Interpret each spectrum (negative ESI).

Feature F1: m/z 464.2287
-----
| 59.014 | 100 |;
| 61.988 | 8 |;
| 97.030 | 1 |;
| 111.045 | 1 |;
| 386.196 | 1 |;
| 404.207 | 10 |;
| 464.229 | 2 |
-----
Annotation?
The ion is C24H34NO8-. Confidence 0.92. Energy setting: 27.5.
Assigned peaks: 59.014 C2H3O2-; 404.207 C22H30NO6- loss of C2H4O2; 464.229 C24H34NO8- precursor

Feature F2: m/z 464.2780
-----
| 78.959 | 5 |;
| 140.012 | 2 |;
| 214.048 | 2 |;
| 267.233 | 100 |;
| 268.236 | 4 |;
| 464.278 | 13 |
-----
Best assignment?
Fragments are those of a lysophosphatidylethanolamine. Mass fits LPE 17:1, C22H44NO7P, as [M-H]-. Energy setting: 27.5.
Assigned peaks: 78.959 O3P-; 267.233 C17H31O2-; 464.278 C22H43NO7P- precursor

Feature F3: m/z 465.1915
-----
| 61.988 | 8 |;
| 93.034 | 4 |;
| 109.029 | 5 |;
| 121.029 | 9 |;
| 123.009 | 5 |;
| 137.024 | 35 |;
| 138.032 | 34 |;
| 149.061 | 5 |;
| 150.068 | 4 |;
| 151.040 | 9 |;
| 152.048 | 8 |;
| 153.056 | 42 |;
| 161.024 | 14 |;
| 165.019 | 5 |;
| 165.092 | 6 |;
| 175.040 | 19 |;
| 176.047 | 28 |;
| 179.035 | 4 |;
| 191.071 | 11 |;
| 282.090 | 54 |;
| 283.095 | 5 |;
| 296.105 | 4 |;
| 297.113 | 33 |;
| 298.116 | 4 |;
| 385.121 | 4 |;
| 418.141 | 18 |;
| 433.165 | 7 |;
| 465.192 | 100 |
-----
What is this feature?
Best ion formula, uncertain: C27H29O7-. Confidence 0.86. Energy setting: 27.5.
Assigned peaks: 93.034 C6H5O-; 109.029 C6H5O2-; 121.029 C7H5O2-; 137.024 C7H5O3-; 138.032 C7H6O3-•; 149.061 C9H9O2-; 151.040 C8H7O3-; 152.048 C8H8O3-•; 153.056 C8H9O3-; 161.024 C9H5O3-; 165.019 C8H5O4-; 165.092 C10H13O2-; 175.040 C10H7O3-; 176.047 C10H8O3-•; 179.035 C9H7O4-; 191.071 C11H11O3-; 282.090 C17H14O4-•; 297.113 C18H17O4-; 418.141 C25H22O6-•; 433.165 C26H25O6- loss of CH4O; 465.192 C27H29O7- precursor

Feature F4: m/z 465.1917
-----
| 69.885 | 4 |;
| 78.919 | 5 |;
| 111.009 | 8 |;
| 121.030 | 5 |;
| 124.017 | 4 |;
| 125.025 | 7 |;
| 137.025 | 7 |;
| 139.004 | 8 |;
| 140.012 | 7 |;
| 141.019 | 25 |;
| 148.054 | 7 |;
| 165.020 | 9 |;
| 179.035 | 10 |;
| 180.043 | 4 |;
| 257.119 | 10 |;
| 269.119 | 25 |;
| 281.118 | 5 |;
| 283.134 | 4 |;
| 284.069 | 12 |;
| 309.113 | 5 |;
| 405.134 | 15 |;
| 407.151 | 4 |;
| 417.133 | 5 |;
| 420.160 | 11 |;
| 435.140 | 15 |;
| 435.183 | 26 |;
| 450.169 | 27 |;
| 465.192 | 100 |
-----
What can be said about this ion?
The ion is C27H29O7-. Confidence 0.93. Energy setting: 27.5.
Assigned peaks: 111.009 C5H3O3-; 121.030 C7H5O2-; 124.017 C6H4O3-•; 125.025 C6H5O3-; 137.025 C7H5O3-; 140.012 C6H4O4-•; 141.019 C6H5O4-; 148.054 C9H8O2-•; 165.020 C8H5O4-; 179.035 C9H7O4-; 180.043 C9H8O4-•; 257.119 C16H17O3-; 269.119 C17H17O3-; 281.118 C18H17O3-; 283.134 C18H19O3-; 284.069 C16H12O5-•; 309.113 C19H17O4-; 405.134 C24H21O6- loss of C3H8O; 407.151 C24H23O6- loss of C3H6O; 417.133 C25H21O6- loss of C2H8O; 420.160 C25H24O6-•; 435.183 C26H27O6- loss of CH2O; 450.169 C26H26O7-•; 465.192 C27H29O7- precursor

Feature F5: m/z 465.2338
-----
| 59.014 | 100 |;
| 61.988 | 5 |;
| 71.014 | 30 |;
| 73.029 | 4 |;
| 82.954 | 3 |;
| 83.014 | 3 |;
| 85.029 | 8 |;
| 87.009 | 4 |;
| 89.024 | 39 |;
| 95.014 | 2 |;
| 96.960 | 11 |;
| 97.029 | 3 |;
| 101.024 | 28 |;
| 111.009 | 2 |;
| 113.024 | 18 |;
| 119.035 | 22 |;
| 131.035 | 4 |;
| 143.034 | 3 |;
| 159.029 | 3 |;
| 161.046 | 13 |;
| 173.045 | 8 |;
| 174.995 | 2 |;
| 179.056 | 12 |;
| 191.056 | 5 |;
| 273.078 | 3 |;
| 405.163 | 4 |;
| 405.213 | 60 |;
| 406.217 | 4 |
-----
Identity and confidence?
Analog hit: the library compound | CC(O)C=CC1(O)C(C)C(OC2OC(CO)C(O)C(O)C2O)C(O)CC1(C)C | [M+HCOO]- | delta +14.0157 | +CH2. That gives C20H36O9 ([M+HCOO]-). Probably one more CH2 (methylated form or homolog); the site is not known. The formula is firmer than the structure. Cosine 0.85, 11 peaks. Energy setting: 27.5.
Assigned peaks: 59.014 C2H3O2-; 71.014 C3H3O2-; 73.029 C3H5O2-; 85.029 C4H5O2-; 89.024 C3H5O3-; 101.024 C4H5O3-; 113.024 C5H5O3-; 119.035 C4H7O4-; 143.034 C6H7O4-; 161.046 C6H9O5-; 179.056 C6H11O6-; 405.213 C19H33O9- loss of C2H4O2

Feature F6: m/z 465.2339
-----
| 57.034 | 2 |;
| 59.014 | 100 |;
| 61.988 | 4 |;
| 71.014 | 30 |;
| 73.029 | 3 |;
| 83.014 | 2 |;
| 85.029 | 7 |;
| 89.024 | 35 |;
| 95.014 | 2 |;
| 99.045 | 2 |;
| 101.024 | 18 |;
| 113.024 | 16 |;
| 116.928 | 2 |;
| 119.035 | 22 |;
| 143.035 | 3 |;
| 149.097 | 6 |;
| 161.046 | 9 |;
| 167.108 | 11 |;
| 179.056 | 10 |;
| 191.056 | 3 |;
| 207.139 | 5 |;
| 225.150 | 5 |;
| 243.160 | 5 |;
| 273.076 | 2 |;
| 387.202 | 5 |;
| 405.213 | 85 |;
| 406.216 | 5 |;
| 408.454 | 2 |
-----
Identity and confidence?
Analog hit: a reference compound | CC(O)C=CC1(O)C(C)C(OC2OC(CO)C(O)C(O)C2O)C(O)CC1(C)C | [M+HCOO]- | delta +14.0157 | +CH2. That gives C20H36O9 ([M+HCOO]-). Suggests one more CH2 (methylated form or homolog). The scaffold is a hypothesis. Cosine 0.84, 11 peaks. Energy setting: 27.5.
Assigned peaks: 59.014 C2H3O2-; 71.014 C3H3O2-; 73.029 C3H5O2-; 85.029 C4H5O2-; 89.024 C3H5O3-; 101.024 C4H5O3-; 113.024 C5H5O3-; 119.035 C4H7O4-; 143.035 C6H7O4-; 161.046 C6H9O5-; 179.056 C6H11O6-; 405.213 C19H33O9- loss of C2H4O2

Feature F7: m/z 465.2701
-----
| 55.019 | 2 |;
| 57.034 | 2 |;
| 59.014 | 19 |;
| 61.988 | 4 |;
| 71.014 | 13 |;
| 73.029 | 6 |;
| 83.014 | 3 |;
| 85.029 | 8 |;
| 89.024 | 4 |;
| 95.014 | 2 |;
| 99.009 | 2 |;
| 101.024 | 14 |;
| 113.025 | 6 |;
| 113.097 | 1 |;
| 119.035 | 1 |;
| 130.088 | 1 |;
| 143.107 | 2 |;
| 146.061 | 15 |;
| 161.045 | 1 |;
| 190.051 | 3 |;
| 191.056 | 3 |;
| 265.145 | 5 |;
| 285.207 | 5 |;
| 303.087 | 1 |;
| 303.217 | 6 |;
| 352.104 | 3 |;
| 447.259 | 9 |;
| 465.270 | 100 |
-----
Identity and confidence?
The ion is C22H41O10-. Confidence 1.00. Energy setting: 27.5.
Assigned peaks: 55.019 C3H3O-; 57.034 C3H5O-; 59.014 C2H3O2-; 71.014 C3H3O2-; 73.029 C3H5O2-; 83.014 C4H3O2-; 85.029 C4H5O2-; 89.024 C3H5O3-; 95.014 C5H3O2-; 99.009 C4H3O3-; 101.024 C4H5O3-; 113.025 C5H5O3-; 113.097 C7H13O-; 119.035 C4H7O4-; 143.107 C8H15O2-; 161.045 C6H9O5-; 191.056 C7H11O6-; 285.207 C16H29O4-; 303.217 C16H31O5-; 447.259 C22H39O9- loss of H2O; 465.270 C22H41O10- precursor

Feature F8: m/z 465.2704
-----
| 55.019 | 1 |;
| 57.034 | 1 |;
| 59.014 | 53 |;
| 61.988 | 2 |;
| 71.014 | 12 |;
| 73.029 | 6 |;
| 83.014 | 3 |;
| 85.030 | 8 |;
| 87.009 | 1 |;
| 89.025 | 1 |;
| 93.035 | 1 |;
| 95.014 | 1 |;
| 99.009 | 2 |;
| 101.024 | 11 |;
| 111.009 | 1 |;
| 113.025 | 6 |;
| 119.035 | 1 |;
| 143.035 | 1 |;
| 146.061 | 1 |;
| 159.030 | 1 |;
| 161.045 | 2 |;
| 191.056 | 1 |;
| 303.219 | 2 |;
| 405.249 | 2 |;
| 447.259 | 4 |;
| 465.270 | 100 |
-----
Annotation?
Likely formula C22H42O10 ([M-H]-, ion C22H41O10-). Confidence 0.99. Energy setting: 27.5.
Assigned peaks: 59.014 C2H3O2-; 71.014 C3H3O2-; 73.029 C3H5O2-; 83.014 C4H3O2-; 85.030 C4H5O2-; 101.024 C4H5O3-; 113.025 C5H5O3-; 161.045 C6H9O5-; 405.249 C20H37O8- loss of C2H4O2; 447.259 C22H39O9- loss of H2O; 465.270 C22H41O10- precursor

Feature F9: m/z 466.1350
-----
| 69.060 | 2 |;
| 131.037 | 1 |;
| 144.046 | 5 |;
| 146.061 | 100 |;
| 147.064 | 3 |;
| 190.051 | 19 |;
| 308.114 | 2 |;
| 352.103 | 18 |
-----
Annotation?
Level 4: C21H25NO11 | [M-H]-. Energy setting: 27.5.
Assigned peaks: 144.046 C9H6NO-; 146.061 C9H8NO-; 190.051 C10H8NO3-; 352.103 C16H18NO8-

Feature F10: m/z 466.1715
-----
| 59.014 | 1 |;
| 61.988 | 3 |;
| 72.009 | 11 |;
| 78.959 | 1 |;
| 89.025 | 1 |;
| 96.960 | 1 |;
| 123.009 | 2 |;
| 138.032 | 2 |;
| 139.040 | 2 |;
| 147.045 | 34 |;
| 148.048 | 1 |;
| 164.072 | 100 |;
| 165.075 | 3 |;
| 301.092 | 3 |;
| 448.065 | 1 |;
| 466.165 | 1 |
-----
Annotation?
Formula C22H29NO10 ([M-H]-), rings plus double bonds: 9. No structure assigned. Energy setting: 27.5.
Assigned peaks: 72.009 C2H2NO2-; 147.045 C9H7O2-; 164.072 C9H10NO2-

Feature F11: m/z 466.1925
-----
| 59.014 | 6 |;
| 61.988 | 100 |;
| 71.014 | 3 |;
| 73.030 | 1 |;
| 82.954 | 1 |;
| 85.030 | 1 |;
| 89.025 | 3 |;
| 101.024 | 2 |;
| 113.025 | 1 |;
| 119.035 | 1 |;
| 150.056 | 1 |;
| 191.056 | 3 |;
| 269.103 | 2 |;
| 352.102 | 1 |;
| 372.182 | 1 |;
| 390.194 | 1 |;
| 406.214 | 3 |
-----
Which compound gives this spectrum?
Level 4: C19H32NO12-. Energy setting: 27.5.
Assigned peaks: 59.014 C2H3O2-

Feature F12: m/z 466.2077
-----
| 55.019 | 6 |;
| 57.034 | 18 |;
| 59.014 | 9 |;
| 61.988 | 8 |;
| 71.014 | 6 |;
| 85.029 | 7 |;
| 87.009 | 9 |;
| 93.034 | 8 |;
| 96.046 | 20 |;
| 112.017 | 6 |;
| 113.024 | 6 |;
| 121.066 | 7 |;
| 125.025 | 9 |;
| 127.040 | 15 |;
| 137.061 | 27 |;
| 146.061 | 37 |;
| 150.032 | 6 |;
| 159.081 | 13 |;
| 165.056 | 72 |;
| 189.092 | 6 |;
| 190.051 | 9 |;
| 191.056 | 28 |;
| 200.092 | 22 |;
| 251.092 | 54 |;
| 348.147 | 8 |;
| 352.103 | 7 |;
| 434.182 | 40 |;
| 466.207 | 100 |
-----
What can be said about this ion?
Best ion formula, uncertain: C23H32NO9-. Confidence 0.81. Energy setting: 27.5.
Assigned peaks: 55.019 C3H3O-; 57.034 C3H5O-; 59.014 C2H3O2-; 71.014 C3H3O2-; 85.029 C4H5O2-; 87.009 C3H3O3-; 93.034 C6H5O-; 96.046 C5H6NO-; 113.024 C5H5O3-; 121.066 C8H9O-; 125.025 C6H5O3-; 127.040 C6H7O3-; 137.061 C8H9O2-; 146.061 C9H8NO-; 159.081 C11H11O-; 165.056 C9H9O3-; 189.092 C12H13O2-; 190.051 C10H8NO3-; 191.056 C7H11O6-; 200.092 C9H14NO4-; 251.092 C13H15O5-; 352.103 C16H18NO8-; 434.182 C22H28NO8- loss of CH4O; 466.207 C23H32NO9- precursor

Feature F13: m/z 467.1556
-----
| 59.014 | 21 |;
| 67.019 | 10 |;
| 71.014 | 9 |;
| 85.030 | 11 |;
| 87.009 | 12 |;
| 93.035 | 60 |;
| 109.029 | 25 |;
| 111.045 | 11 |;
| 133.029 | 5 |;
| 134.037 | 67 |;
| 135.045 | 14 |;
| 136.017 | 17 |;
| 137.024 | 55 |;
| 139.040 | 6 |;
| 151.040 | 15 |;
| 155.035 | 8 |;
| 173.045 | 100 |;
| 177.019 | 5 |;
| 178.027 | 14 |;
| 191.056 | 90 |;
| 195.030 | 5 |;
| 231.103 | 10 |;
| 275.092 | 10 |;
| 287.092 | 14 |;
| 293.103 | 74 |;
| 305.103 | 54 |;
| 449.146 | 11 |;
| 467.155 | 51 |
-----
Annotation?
The ion is C22H27O11-. Confidence 1.00. Energy setting: 27.5.
Assigned peaks: 59.014 C2H3O2-; 67.019 C4H3O-; 71.014 C3H3O2-; 85.030 C4H5O2-; 87.009 C3H3O3-; 93.035 C6H5O-; 109.029 C6H5O2-; 111.045 C6H7O2-; 133.029 C8H5O2-; 134.037 C8H6O2-•; 135.045 C8H7O2-; 136.017 C7H4O3-•; 137.024 C7H5O3-; 139.040 C7H7O3-; 151.040 C8H7O3-; 155.035 C7H7O4-; 173.045 C7H9O5-; 177.019 C9H5O4-; 178.027 C9H6O4-•; 191.056 C7H11O6-; 195.030 C9H7O5-; 231.103 C14H15O3-; 275.092 C15H15O5-; 287.092 C16H15O5-; 293.103 C15H17O6-; 305.103 C16H17O6-; 449.146 C22H25O10- loss of H2O; 467.155 C22H27O11- precursor

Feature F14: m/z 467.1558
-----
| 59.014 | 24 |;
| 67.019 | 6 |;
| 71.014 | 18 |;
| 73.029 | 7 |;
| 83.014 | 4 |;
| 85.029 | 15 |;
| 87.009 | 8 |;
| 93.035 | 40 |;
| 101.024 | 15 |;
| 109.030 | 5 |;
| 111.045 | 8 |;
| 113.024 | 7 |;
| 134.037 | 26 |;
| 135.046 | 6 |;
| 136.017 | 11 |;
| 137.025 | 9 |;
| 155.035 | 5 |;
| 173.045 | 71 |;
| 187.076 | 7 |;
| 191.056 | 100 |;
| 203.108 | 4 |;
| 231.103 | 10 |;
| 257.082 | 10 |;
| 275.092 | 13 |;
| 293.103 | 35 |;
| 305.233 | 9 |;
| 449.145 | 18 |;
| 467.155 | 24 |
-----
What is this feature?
The ion is C22H27O11-. Confidence 1.00. Energy setting: 27.5.
Assigned peaks: 59.014 C2H3O2-; 67.019 C4H3O-; 71.014 C3H3O2-; 73.029 C3H5O2-; 83.014 C4H3O2-; 85.029 C4H5O2-; 87.009 C3H3O3-; 93.035 C6H5O-; 101.024 C4H5O3-; 109.030 C6H5O2-; 111.045 C6H7O2-; 113.024 C5H5O3-; 134.037 C8H6O2-•; 135.046 C8H7O2-; 136.017 C7H4O3-•; 137.025 C7H5O3-; 155.035 C7H7O4-; 173.045 C7H9O5-; 187.076 C12H11O2-; 191.056 C7H11O6-; 203.108 C13H15O2-; 231.103 C14H15O3-; 257.082 C15H13O4-; 275.092 C15H15O5-; 293.103 C15H17O6-; 449.145 C22H25O10- loss of H2O; 467.155 C22H27O11- precursor

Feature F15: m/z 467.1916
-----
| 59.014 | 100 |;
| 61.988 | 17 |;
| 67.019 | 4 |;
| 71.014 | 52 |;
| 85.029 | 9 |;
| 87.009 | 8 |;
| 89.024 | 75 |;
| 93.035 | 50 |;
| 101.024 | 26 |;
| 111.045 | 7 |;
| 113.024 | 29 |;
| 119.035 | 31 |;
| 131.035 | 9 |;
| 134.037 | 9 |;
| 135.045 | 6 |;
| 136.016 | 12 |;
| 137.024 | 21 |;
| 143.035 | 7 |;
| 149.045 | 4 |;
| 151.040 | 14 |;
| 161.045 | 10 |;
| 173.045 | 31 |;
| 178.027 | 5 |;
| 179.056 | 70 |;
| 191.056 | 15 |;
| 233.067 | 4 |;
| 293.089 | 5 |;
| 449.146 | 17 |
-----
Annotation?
The ion is C23H31O10-. Confidence 0.99. Energy setting: 27.5.
Assigned peaks: 59.014 C2H3O2-; 71.014 C3H3O2-; 85.029 C4H5O2-; 87.009 C3H3O3-; 89.024 C3H5O3-; 93.035 C6H5O-; 101.024 C4H5O3-; 111.045 C6H7O2-; 113.024 C5H5O3-; 119.035 C4H7O4-; 131.035 C5H7O4-; 135.045 C8H7O2-; 136.016 C7H4O3-•; 137.024 C7H5O3-; 143.035 C6H7O4-; 149.045 C5H9O5-; 151.040 C8H7O3-; 161.045 C6H9O5-; 173.045 C7H9O5-; 179.056 C6H11O6-; 191.056 C7H11O6-; 233.067 C9H13O7-; 293.089 C11H17O9-

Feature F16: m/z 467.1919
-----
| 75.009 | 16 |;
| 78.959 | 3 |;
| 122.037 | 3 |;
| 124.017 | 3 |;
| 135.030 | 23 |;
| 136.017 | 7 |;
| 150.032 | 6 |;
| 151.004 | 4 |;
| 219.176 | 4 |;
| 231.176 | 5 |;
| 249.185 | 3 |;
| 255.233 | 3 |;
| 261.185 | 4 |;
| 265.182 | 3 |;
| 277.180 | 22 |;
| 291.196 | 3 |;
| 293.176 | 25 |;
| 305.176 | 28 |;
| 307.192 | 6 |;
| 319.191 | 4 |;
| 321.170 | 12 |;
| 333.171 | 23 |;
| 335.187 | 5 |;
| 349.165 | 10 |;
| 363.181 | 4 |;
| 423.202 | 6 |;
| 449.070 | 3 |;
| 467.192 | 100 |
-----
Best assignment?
Likely formula C23H32O10 ([M-H]-, ion C23H31O10-). Confidence 0.74. Energy setting: 27.5.
Assigned peaks: 75.009 C2H3O3-; 122.037 C7H6O2-•; 124.017 C6H4O3-•; 135.030 C4H7O5-; 136.017 C7H4O3-•; 150.032 C8H6O3-•; 219.176 C15H23O-; 231.176 C16H23O-; 249.185 C16H25O2-; 265.182 C16H25O3-; 277.180 C17H25O3-; 291.196 C18H27O3-; 293.176 C17H25O4-; 305.176 C18H25O4-; 307.192 C18H27O4-; 319.191 C19H27O4-; 321.170 C18H25O5-; 333.171 C19H25O5-; 335.187 C19H27O5-; 349.165 C19H25O6-; 363.181 C20H27O6-; 423.202 C22H31O8- loss of CO2; 467.192 C23H31O10- precursor

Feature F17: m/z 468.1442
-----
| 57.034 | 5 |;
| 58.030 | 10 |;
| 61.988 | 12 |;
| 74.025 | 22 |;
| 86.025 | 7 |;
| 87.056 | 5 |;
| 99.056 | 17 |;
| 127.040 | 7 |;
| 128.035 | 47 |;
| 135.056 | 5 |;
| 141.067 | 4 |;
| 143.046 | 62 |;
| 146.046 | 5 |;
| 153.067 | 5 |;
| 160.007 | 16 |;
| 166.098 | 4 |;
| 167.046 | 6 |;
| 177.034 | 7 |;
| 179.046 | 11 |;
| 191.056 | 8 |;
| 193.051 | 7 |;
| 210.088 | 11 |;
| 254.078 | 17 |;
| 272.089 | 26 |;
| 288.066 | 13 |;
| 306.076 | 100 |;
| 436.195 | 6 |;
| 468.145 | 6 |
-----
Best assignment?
The ion is C20H26N3O8S-. Confidence 1.00. Energy setting: 27.5.
Assigned peaks: 57.034 C3H5O-; 58.030 C2H4NO-; 74.025 C2H4NO2-; 86.025 C3H4NO2-; 87.056 C3H7N2O-; 99.056 C4H7N2O-; 127.040 C6H7O3-; 128.035 C5H6NO3-; 135.056 C7H7N2O-; 143.046 C5H7N2O3-; 146.046 C5H8NO4-; 153.067 C7H9N2O2-; 160.007 C5H6NO3S-; 167.046 C7H7N2O3-; 179.046 C8H7N2O3-; 191.056 C7H11O6-; 193.051 C10H9O4-; 210.088 C9H12N3O3-; 254.078 C10H12N3O5-; 272.089 C10H14N3O6-; 468.145 C20H26N3O8S- precursor

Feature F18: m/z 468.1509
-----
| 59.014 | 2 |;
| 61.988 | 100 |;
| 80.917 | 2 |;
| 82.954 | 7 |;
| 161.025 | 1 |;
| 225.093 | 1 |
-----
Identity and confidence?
No confident match or formula. Energy setting: 27.5.

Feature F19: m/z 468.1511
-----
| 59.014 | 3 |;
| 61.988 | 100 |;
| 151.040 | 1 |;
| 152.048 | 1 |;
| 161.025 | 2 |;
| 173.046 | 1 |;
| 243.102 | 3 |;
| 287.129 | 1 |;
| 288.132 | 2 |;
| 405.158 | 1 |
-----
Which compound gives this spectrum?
Formula only (level 4): ion C21H26NO11-; adduct uncertain. Energy setting: 27.5.

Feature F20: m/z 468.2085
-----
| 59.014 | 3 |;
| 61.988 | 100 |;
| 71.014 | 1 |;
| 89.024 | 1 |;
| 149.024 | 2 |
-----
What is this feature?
Formula only (level 4): ion C19H34NO12-; adduct uncertain. Energy setting: 27.5.

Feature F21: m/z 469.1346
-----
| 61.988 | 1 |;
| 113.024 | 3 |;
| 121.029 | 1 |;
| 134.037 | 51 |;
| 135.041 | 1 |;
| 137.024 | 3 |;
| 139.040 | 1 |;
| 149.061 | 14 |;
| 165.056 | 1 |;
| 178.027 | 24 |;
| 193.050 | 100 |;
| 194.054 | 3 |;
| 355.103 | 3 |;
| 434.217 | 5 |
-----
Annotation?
Likely formula C21H26O12 ([M-H]-, ion C21H25O12-). Confidence 0.81. Energy setting: 27.5.
Assigned peaks: 134.037 C8H6O2-•; 149.061 C9H9O2-; 178.027 C9H6O4-•; 193.050 C10H9O4-

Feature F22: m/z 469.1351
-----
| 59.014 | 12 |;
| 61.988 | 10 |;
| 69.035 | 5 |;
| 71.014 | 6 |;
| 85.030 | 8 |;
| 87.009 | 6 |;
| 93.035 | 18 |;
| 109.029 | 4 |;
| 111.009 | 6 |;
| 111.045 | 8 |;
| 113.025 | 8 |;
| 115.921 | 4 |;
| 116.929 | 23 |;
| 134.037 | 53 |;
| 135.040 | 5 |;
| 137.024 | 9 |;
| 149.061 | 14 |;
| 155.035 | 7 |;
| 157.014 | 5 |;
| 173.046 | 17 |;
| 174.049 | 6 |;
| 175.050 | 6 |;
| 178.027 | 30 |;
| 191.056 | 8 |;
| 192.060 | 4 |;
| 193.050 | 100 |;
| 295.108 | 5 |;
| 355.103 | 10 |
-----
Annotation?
Likely formula C21H26O12 ([M-H]-, ion C21H25O12-). Confidence 0.92. Energy setting: 27.5.
Assigned peaks: 59.014 C2H3O2-; 69.035 C4H5O-; 71.014 C3H3O2-; 85.030 C4H5O2-; 87.009 C3H3O3-; 93.035 C6H5O-; 109.029 C6H5O2-; 111.009 C5H3O3-; 111.045 C6H7O2-; 113.025 C5H5O3-; 134.037 C8H6O2-•; 137.024 C7H5O3-; 149.061 C9H9O2-; 155.035 C7H7O4-; 157.014 C6H5O5-; 173.046 C7H9O5-; 178.027 C9H6O4-•; 191.056 C7H11O6-; 193.050 C10H9O4-; 355.103 C16H19O9-

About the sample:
Source given for the study: Stemona japonica
Instrument: Q Exactive
Project: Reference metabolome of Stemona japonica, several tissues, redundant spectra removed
